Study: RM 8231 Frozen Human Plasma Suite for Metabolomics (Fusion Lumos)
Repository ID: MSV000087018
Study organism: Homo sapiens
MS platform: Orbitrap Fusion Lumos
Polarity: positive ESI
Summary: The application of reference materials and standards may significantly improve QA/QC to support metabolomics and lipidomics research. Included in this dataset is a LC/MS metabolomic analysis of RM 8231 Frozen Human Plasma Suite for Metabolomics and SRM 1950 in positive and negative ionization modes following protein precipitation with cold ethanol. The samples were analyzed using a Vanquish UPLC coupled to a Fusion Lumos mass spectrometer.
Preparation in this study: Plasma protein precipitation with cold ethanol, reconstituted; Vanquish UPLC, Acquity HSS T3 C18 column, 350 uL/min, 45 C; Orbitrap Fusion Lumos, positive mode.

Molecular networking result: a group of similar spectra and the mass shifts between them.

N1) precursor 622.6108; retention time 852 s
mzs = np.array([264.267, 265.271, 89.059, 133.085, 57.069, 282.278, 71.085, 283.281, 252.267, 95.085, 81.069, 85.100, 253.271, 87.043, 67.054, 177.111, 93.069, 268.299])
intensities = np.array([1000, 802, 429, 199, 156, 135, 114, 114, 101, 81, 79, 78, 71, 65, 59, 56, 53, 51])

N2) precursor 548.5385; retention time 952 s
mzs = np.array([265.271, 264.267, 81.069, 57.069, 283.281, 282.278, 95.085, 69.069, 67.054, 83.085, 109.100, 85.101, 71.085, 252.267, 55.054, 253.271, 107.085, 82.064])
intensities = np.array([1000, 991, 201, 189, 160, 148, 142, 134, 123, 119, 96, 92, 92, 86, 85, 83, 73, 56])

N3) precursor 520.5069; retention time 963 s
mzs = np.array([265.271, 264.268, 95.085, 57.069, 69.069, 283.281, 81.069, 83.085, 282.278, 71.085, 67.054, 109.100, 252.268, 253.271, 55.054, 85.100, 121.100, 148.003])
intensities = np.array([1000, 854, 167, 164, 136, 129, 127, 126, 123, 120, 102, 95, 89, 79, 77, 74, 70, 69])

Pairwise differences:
N2 vs N3: delta m/z 28.032, +C2H4
N1 vs N2: delta m/z 74.072, +C4H10O

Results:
N2: [M+H-H2O]+ of Cer 18:1;O2/18:0, C36H71NO3 (rule-based lipid annotation). Double-bond positions are not determined.
N3: [M+H-H2O]+ of Cer 18:1;O2/16:0, C34H67NO3 (rule-based lipid annotation). Double-bond positions are not determined.
N1: Level 3: Cer 18:1;O2/22:0 | C40H79NO3 | [M+H]+. Double-bond positions are not determined.
